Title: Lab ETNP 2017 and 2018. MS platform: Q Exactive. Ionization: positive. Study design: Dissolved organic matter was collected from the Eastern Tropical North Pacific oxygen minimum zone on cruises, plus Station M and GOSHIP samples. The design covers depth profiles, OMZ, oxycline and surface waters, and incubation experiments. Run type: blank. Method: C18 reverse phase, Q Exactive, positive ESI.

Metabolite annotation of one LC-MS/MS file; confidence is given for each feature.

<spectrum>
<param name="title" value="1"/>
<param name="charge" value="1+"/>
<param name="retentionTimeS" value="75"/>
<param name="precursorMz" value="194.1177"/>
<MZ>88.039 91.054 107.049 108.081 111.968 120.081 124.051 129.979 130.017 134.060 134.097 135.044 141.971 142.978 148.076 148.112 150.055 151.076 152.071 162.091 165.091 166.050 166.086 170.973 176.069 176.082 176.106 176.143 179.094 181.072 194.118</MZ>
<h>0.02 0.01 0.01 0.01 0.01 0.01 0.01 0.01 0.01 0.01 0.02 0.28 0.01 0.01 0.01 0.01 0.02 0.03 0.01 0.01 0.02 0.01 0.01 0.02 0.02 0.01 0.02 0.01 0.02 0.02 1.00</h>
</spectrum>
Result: The ion is C11H16NO2+.
Peak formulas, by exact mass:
88.039 = C3H6NO2+
107.049 = C7H7O+ (C4H9NO lost)
134.097 = C9H12N+ (C2H4O2 lost)
135.044 = C8H7O2+ (C3H9N lost)
148.076 = C9H10NO+ (C2H6O lost)
150.055 = C8H8NO2+ (C3H8 lost)
151.076 = C9H11O2+ (C2H5N lost)
165.091 = C10H13O2+ (CH3N lost)
176.106 = C11H14NO+ (H2O lost)
194.118 = C11H16NO2+ (precursor)

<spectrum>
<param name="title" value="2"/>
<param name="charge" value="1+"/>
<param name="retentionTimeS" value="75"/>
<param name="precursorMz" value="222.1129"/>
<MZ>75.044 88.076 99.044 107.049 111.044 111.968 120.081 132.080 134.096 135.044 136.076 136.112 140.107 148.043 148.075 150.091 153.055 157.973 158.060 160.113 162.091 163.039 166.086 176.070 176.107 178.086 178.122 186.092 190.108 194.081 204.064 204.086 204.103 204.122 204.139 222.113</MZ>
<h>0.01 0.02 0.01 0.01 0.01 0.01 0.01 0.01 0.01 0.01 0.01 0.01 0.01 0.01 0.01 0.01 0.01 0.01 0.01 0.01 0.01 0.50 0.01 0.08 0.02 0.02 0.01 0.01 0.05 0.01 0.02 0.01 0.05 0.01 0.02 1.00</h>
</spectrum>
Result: The ion is C12H16NO3+.
Peak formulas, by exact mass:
163.039 = C9H7O3+ (C3H9N lost)
176.070 = C10H10NO2+ (C2H6O lost)
204.103 = C12H14NO2+ (H2O lost)
222.113 = C12H16NO3+ (precursor)

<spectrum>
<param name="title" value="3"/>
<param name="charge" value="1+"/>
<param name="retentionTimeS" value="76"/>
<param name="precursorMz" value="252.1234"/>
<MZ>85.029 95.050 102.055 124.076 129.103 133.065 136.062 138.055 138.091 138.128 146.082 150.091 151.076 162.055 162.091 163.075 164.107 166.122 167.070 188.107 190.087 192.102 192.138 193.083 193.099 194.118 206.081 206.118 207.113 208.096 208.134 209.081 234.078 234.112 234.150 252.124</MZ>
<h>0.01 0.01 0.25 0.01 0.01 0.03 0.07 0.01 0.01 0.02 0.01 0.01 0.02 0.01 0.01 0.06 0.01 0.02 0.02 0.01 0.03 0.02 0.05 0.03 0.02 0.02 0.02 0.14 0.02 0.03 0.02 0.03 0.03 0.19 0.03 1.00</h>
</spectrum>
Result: Likely formula C13H17NO4 ([M+H]+, ion C13H18NO4+).
Peak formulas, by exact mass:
85.029 = C4H5O2+
95.050 = C6H7O+
102.055 = C4H8NO2+
124.076 = C7H10NO+
133.065 = C9H9O+
138.055 = C7H8NO2+
138.091 = C8H12NO+
138.128 = C9H16N+
146.082 = C6H12NO3+
150.091 = C9H12NO+
151.076 = C9H11O2+
162.055 = C9H8NO2+ (C4H10O2 lost)
162.091 = C10H12NO+ (C3H6O3 lost)
163.075 = C10H11O2+ (C3H7NO2 lost)
164.107 = C10H14NO+ (C3H4O3 lost)
166.122 = C10H16NO+ (C3H2O3 lost)
167.070 = C9H11O3+ (C4H7NO lost)
188.107 = C12H14NO+ (CH2O2 + H2O lost)
190.087 = C11H12NO2+ (C2H6O2 lost)
192.102 = C11H14NO2+ (C2H4O2 lost)
194.118 = C11H16NO2+ (C2H2O2 lost)
206.081 = C11H12NO3+ (C2H6O lost)
206.118 = C12H16NO2+ (CH2O2 lost)
208.096 = C11H14NO3+ (C2H4O lost)
208.134 = C12H18NO2+ (CO2 lost)
209.081 = C11H13O4+ (C2H5N lost)
234.112 = C13H16NO3+ (H2O lost)
252.124 = C13H18NO4+ (precursor)

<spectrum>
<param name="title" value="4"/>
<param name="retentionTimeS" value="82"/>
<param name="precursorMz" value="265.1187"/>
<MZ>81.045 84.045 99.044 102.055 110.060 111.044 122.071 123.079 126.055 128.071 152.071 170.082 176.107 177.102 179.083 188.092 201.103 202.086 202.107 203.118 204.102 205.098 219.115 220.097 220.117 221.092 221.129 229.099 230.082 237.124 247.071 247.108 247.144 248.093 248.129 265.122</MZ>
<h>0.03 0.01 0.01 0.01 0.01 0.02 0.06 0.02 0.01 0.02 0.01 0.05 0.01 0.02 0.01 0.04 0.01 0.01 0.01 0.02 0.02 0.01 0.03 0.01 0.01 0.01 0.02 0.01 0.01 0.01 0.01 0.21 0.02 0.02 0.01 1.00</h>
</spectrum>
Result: Unknown.

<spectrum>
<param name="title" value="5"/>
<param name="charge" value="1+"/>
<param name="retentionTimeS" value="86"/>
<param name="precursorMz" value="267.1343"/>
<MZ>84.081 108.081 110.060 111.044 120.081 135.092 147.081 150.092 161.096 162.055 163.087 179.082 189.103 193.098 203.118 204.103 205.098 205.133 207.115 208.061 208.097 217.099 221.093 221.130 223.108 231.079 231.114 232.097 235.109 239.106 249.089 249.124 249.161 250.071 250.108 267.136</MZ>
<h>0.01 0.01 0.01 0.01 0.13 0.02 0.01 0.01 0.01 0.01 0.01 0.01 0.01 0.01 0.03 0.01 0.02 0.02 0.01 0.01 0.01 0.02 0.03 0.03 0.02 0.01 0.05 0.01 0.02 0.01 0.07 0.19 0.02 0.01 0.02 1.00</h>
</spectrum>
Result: The ion is C13H19N2O4+.
Peak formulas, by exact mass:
84.081 = C5H10N+
108.081 = C7H10N+
110.060 = C6H8NO+
111.044 = C6H7O2+
120.081 = C8H10N+
135.092 = C8H11N2+
147.081 = C10H11O+
150.092 = C9H12NO+
161.096 = C11H13O+
162.055 = C9H8NO2+
163.087 = C9H11N2O+
179.082 = C9H11N2O2+ (C4H8O2 lost)
189.103 = C11H13N2O+ (C2H6O3 lost)
193.098 = C10H13N2O2+ (C3H6O2 lost)
203.118 = C12H15N2O+ (CH2O2 + H2O lost)
204.103 = C12H14NO2+ (CH5NO2 lost)
205.098 = C11H13N2O2+ (C2H6O2 lost)
205.133 = C12H17N2O+ (CH2O3 lost)
208.061 = C10H10NO4+ (C3H9N lost)
208.097 = C11H14NO3+ (C2H5NO lost)
221.093 = C11H13N2O3+ (C2H6O lost)
223.108 = C11H15N2O3+ (C2H4O lost)
232.097 = C13H14NO3+ (H2O + NH3 lost)
235.109 = C12H15N2O3+ (CH4O lost)
249.124 = C13H17N2O3+ (H2O lost)
250.108 = C13H16NO4+ (NH3 lost)
267.136 = C13H19N2O4+ (precursor)

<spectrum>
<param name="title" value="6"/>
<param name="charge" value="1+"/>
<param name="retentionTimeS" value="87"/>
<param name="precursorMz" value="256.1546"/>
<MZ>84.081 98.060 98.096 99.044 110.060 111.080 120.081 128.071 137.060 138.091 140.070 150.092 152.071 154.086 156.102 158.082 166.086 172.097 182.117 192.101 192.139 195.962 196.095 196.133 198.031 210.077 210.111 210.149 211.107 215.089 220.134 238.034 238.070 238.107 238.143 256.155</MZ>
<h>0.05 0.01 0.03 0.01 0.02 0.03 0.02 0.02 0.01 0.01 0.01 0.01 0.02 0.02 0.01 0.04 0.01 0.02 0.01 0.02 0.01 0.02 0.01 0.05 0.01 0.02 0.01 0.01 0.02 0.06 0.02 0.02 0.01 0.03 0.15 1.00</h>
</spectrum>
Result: The ion is C13H22NO4+.
Peak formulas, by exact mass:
84.081 = C5H10N+
98.060 = C5H8NO+
98.096 = C6H12N+
99.044 = C5H7O2+
110.060 = C6H8NO+
111.080 = C7H11O+
120.081 = C8H10N+
128.071 = C6H10NO2+
137.060 = C8H9O2+
138.091 = C8H12NO+
140.070 = C7H10NO2+
150.092 = C9H12NO+
152.071 = C8H10NO2+
154.086 = C8H12NO2+
156.102 = C8H14NO2+
158.082 = C7H12NO3+ (C6H10O lost)
166.086 = C9H12NO2+ (C4H10O2 lost)
172.097 = C8H14NO3+ (C5H8O lost)
182.117 = C10H16NO2+ (C3H6O2 lost)
192.101 = C11H14NO2+ (C2H8O2 lost)
192.139 = C12H18NO+ (CH2O2 + H2O lost)
196.133 = C11H18NO2+ (C2H4O2 lost)
210.149 = C12H20NO2+ (CH2O2 lost)
220.134 = C13H18NO2+ (2 H2O lost)
238.143 = C13H20NO3+ (H2O lost)
256.155 = C13H22NO4+ (precursor)

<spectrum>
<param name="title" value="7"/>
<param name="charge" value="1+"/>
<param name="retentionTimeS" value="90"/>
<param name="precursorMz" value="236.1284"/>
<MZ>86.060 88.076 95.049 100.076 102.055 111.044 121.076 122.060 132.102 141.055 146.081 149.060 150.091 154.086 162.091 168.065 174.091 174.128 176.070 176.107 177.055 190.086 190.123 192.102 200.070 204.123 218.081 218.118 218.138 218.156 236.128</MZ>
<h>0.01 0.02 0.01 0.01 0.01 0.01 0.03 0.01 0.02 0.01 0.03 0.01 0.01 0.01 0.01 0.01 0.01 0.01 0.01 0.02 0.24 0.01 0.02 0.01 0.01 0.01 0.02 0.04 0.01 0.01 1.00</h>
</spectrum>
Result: The ion is C13H18NO3+.
Peak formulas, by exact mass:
88.076 = C4H10NO+
132.102 = C6H14NO2+
141.055 = C7H9O3+ (C6H9N lost)
146.081 = C6H12NO3+ (C7H6 lost)
176.070 = C10H10NO2+ (C3H8O lost)
176.107 = C11H14NO+ (C2H4O2 lost)
177.055 = C10H9O3+ (C3H9N lost)
190.086 = C11H12NO2+ (C2H6O lost)
190.123 = C12H16NO+ (CH2O2 lost)
192.102 = C11H14NO2+ (C2H4O lost)
218.118 = C13H16NO2+ (H2O lost)
236.128 = C13H18NO3+ (precursor)

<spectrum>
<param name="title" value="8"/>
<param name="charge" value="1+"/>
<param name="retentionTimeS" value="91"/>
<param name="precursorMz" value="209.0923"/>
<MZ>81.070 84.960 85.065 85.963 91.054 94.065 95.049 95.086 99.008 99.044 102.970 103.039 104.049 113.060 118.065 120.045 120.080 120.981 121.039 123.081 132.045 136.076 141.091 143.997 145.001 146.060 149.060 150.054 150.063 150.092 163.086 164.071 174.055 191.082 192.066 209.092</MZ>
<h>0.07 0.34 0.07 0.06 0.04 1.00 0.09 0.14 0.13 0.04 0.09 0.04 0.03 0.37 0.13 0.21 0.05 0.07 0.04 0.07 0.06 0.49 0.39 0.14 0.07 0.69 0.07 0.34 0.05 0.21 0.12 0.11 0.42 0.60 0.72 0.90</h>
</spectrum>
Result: Formula C10H12N2O3, ion [M+H]+. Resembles Kynurenine (Nc1ccccc1C(=O)CC(N)C(=O)O) but not peak for peak; possibly an isomer.
Peak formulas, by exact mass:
94.065 = C6H8N+
99.008 = C4H3O3+
104.049 = C7H6N+
118.065 = C8H8N+ (C2H5NO3 lost)
120.045 = C7H6NO+ (C3H7NO2 lost)
132.045 = C8H6NO+ (C2H7NO2 lost)
136.076 = C8H10NO+ (C2H3NO2 lost)
146.060 = C9H8NO+ (CH5NO2 lost)
150.054 = C8H8NO2+ (C2H5NO lost)
163.086 = C9H11N2O+ (CH2O2 lost)
164.071 = C9H10NO2+ (CH3NO lost)
174.055 = C10H8NO2+ (H2O + NH3 lost)
192.066 = C10H10NO3+ (NH3 lost)
209.092 = C10H13N2O3+ (precursor)

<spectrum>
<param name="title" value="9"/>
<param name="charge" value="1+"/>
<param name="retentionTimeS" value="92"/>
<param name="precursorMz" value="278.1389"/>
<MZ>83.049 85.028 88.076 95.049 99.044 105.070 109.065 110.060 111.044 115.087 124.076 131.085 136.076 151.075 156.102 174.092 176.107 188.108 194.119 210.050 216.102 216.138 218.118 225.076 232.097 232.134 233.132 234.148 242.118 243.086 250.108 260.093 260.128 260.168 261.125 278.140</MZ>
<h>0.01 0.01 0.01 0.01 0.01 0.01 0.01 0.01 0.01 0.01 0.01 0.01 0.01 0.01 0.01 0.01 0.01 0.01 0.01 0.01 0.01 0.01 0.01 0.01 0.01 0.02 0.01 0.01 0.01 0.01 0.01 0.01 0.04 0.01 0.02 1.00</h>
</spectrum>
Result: The ion is C15H20NO4+.
Peak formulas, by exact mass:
83.049 = C5H7O+
85.028 = C4H5O2+
88.076 = C4H10NO+
95.049 = C6H7O+
99.044 = C5H7O2+
105.070 = C8H9+
109.065 = C7H9O+
110.060 = C6H8NO+
111.044 = C6H7O2+
124.076 = C7H10NO+
131.085 = C10H11+
136.076 = C8H10NO+
151.075 = C9H11O2+
156.102 = C8H14NO2+
174.092 = C11H12NO+
176.107 = C11H14NO+
188.108 = C12H14NO+ (C3H6O3 lost)
216.102 = C13H14NO2+ (C2H6O2 lost)
216.138 = C14H18NO+ (CH2O3 lost)
218.118 = C13H16NO2+ (C2H4O2 lost)
232.097 = C13H14NO3+ (C2H6O lost)
232.134 = C14H18NO2+ (CH2O2 lost)
242.118 = C15H16NO2+ (2 H2O lost)
250.108 = C13H16NO4+ (C2H4 lost)
260.128 = C15H18NO3+ (H2O lost)
278.140 = C15H20NO4+ (precursor)

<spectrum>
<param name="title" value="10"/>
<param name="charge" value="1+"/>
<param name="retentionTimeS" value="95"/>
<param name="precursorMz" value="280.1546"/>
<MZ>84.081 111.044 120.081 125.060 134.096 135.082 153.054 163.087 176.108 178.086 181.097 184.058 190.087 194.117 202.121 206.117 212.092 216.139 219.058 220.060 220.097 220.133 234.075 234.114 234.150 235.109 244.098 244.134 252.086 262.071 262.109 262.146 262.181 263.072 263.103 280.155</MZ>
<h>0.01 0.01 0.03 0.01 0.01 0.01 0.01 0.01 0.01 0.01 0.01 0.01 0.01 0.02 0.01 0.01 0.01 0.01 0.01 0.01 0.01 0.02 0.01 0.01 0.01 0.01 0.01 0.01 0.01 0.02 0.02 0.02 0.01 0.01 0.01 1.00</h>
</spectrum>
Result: The ion is C15H22NO4+.
Peak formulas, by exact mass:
84.081 = C5H10N+
111.044 = C6H7O2+
120.081 = C8H10N+
125.060 = C7H9O2+
134.096 = C9H12N+
153.054 = C8H9O3+
178.086 = C10H12NO2+
190.087 = C11H12NO2+ (C4H10O2 lost)
194.117 = C11H16NO2+ (C4H6O2 lost)
206.117 = C12H16NO2+ (C3H6O2 lost)
212.092 = C10H14NO4+ (C5H8 lost)
216.139 = C14H18NO+ (CH2O2 + H2O lost)
220.097 = C12H14NO3+ (C3H8O lost)
220.133 = C13H18NO2+ (C2H4O2 lost)
234.150 = C14H20NO2+ (CH2O2 lost)
244.134 = C15H18NO2+ (2 H2O lost)
280.155 = C15H22NO4+ (precursor)

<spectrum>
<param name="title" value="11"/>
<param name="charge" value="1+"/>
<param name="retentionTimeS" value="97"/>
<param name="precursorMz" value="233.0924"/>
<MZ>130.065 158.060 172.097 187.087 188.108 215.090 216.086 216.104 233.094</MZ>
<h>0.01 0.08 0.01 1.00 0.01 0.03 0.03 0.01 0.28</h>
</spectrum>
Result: The ion is C12H13N2O3+.
Peak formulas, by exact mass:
158.060 = C10H8NO+ (C2H5NO2 lost)
187.087 = C11H11N2O+ (CH2O2 lost)
233.094 = C12H13N2O3+ (precursor)

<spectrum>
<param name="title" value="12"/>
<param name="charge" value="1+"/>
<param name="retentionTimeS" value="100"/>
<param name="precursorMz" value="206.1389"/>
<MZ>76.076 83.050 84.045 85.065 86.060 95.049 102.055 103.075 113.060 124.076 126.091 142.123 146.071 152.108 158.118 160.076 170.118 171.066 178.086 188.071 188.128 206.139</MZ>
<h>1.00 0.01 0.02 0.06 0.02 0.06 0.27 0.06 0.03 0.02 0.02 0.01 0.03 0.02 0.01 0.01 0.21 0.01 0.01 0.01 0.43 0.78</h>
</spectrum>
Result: Level 2: Dexpanthenol | C9H19NO4 | [M+H]+ | CC(C)(CO)C(O)C(=O)NCCCO Stereochemistry is not determined.
Peak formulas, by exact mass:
76.076 = C3H10NO+
84.045 = C4H6NO+
85.065 = C5H9O+
86.060 = C4H8NO+
95.049 = C6H7O+
102.055 = C4H8NO2+ (*C(=O)NCCCO)
103.075 = C5H11O2+ (*C(O)C(C)(C)CO)
113.060 = C6H9O2+ (C3H11NO2 lost)
124.076 = C7H10NO+ (C2H10O3 lost)
142.123 = C8H16NO+ (CH2O2 + H2O lost)
152.108 = C9H14NO+ (3 H2O lost)
170.118 = C9H16NO2+ (2 H2O lost)
188.128 = C9H18NO3+ (H2O lost)
206.139 = C9H20NO4+ (precursor)

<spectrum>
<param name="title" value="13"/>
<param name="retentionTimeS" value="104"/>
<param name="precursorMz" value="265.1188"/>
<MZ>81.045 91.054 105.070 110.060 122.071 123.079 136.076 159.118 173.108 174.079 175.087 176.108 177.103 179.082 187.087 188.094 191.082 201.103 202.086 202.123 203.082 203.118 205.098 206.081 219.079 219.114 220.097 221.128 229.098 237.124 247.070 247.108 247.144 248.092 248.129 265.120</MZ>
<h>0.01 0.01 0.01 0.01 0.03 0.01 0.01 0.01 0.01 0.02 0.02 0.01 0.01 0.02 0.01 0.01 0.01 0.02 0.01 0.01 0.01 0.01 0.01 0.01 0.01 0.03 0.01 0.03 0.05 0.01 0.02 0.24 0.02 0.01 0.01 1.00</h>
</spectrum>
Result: No annotation.

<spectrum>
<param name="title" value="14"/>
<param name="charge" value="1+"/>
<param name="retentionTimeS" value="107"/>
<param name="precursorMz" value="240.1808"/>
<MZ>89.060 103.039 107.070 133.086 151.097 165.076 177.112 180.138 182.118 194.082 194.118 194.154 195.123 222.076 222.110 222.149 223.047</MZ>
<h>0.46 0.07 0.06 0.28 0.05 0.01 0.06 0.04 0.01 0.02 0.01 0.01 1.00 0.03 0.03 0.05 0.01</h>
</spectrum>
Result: Likely formula C10H22O5 ([M+NH4]+, ion C10H26NO5+).
Peak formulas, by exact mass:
89.060 = C4H9O2+
103.039 = C4H7O3+
107.070 = C4H11O3+
151.097 = C6H15O4+ (C4H11NO lost)
177.112 = C8H17O4+ (C2H9NO lost)
195.123 = C8H19O5+ (C2H7N lost)
Chance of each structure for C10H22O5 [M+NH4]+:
3,6,9,12-Tetraoxatetradecan-1-ol, CCOCCOCCOCCOCCO, p=43%
other, p=57%

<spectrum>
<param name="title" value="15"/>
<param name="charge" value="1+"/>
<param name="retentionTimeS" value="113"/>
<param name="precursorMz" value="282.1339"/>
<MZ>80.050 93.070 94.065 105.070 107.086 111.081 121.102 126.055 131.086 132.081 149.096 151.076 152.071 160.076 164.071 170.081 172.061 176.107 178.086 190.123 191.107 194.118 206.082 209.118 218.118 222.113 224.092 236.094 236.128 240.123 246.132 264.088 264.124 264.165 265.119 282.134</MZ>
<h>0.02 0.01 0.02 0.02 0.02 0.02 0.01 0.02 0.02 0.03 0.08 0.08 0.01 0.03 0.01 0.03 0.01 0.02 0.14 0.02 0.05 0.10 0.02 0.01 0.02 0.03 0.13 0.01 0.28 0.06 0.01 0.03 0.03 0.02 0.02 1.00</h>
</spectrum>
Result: Likely formula C14H19NO5 ([M+H]+, ion C14H20NO5+).
Peak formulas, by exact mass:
80.050 = C5H6N+
93.070 = C7H9+
94.065 = C6H8N+
105.070 = C8H9+
107.086 = C8H11+
111.081 = C7H11O+
121.102 = C9H13+
126.055 = C6H8NO2+
131.086 = C10H11+
132.081 = C9H10N+
149.096 = C10H13O+
151.076 = C9H11O2+
160.076 = C10H10NO+
164.071 = C9H10NO2+
170.081 = C8H12NO3+
172.061 = C7H10NO4+
176.107 = C11H14NO+
178.086 = C10H12NO2+
190.123 = C12H16NO+ (C2H4O4 lost)
191.107 = C12H15O2+ (C2H5NO3 lost)
194.118 = C11H16NO2+ (C3H4O3 lost)
206.082 = C11H12NO3+ (C3H8O2 lost)
209.118 = C12H17O3+ (C2H3NO2 lost)
218.118 = C13H16NO2+ (CH2O2 + H2O lost)
222.113 = C12H16NO3+ (C2H4O2 lost)
224.092 = C11H14NO4+ (C3H6O lost)
236.128 = C13H18NO3+ (CH2O2 lost)
240.123 = C12H18NO4+ (C2H2O lost)
264.124 = C14H18NO4+ (H2O lost)
282.134 = C14H20NO5+ (precursor)
Chance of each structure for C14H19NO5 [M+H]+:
CC(=O)C=CC=C(C)C1CNC(C(=O)O)C1CC(=O)O (in silico), p=22%
other, p=78%

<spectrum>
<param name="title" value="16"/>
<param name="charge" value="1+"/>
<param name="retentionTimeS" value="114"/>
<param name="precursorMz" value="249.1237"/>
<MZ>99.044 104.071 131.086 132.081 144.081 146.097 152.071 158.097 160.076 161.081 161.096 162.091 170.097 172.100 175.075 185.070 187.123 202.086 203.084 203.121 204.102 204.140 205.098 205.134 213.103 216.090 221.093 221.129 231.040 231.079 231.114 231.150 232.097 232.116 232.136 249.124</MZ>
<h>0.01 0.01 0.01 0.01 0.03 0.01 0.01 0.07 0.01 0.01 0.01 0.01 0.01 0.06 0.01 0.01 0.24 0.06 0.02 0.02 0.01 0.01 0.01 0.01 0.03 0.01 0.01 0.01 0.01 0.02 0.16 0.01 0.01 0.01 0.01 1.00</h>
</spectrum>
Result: The ion is C13H17N2O3+.
Peak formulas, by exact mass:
144.081 = C10H10N+
158.097 = C11H12N+ (C2H5NO3 lost)
160.076 = C10H10NO+ (C3H7NO2 lost)
172.100 = C11H12N2+•
187.123 = C12H15N2+ (CH2O3 lost)
202.086 = C12H12NO2+ (CH5NO lost)
205.098 = C11H13N2O2+ (C2H4O lost)
205.134 = C12H17N2O+ (CO2 lost)
213.103 = C13H13N2O+ (2 H2O lost)
231.114 = C13H15N2O2+ (H2O lost)
232.097 = C13H14NO3+ (NH3 lost)
249.124 = C13H17N2O3+ (precursor)

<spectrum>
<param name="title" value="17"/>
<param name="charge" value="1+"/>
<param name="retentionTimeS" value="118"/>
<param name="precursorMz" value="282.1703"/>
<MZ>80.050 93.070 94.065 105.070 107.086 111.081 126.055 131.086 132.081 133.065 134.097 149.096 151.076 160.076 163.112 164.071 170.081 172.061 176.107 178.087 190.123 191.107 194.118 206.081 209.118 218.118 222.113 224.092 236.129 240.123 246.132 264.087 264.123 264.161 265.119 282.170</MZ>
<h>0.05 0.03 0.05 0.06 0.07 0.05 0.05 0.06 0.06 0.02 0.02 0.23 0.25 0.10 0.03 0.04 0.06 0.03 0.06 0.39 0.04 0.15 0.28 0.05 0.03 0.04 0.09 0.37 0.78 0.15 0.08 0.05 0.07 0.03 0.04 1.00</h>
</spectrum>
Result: The ion is C15H24NO4+.
Peak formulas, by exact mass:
80.050 = C5H6N+
94.065 = C6H8N+
105.070 = C8H9+
107.086 = C8H11+
111.081 = C7H11O+
126.055 = C6H8NO2+
131.086 = C10H11+
132.081 = C9H10N+
149.096 = C10H13O+
151.076 = C9H11O2+
164.071 = C9H10NO2+
170.081 = C8H12NO3+
172.061 = C7H10NO4+
176.107 = C11H14NO+
178.087 = C10H12NO2+
190.123 = C12H16NO+ (C3H8O3 lost)
191.107 = C12H15O2+ (C3H9NO2 lost)
194.118 = C11H16NO2+ (C4H8O2 lost)
218.118 = C13H16NO2+ (C2H8O2 lost)
222.113 = C12H16NO3+ (C3H8O lost)
224.092 = C11H14NO4+ (C4H10 lost)
236.129 = C13H18NO3+ (C2H6O lost)
240.123 = C12H18NO4+ (C3H6 lost)
282.170 = C15H24NO4+ (precursor)

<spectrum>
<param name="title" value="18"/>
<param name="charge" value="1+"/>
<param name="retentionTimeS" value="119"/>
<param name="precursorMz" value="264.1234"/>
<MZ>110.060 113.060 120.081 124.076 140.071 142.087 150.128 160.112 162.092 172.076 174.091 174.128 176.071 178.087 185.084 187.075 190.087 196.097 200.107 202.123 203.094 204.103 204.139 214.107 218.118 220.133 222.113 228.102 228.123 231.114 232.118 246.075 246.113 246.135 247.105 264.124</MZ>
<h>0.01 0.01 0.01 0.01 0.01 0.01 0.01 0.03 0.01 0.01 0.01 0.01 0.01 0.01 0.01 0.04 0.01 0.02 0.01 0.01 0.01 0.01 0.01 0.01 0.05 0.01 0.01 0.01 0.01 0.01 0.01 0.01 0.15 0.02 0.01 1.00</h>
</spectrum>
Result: Likely formula C14H17NO4 ([M+H]+, ion C14H18NO4+).
Peak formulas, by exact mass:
110.060 = C6H8NO+
113.060 = C6H9O2+
120.081 = C8H10N+
140.071 = C7H10NO2+
142.087 = C7H12NO2+
150.128 = C10H16N+
160.112 = C11H14N+
172.076 = C11H10NO+ (C3H8O3 lost)
174.128 = C12H16N+ (C2H2O4 lost)
178.087 = C10H12NO2+ (C4H6O2 lost)
187.075 = C12H11O2+ (C2H7NO2 lost)
190.087 = C11H12NO2+ (C3H6O2 lost)
196.097 = C10H14NO3+ (C4H4O lost)
200.107 = C13H14NO+ (CH2O2 + H2O lost)
202.123 = C13H16NO+ (CH2O3 lost)
204.103 = C12H14NO2+ (C2H4O2 lost)
214.107 = C10H16NO4+ (C4H2 lost)
218.118 = C13H16NO2+ (CH2O2 lost)
220.133 = C13H18NO2+ (CO2 lost)
222.113 = C12H16NO3+ (C2H2O lost)
228.102 = C14H14NO2+ (2 H2O lost)
246.113 = C14H16NO3+ (H2O lost)
264.124 = C14H18NO4+ (precursor)
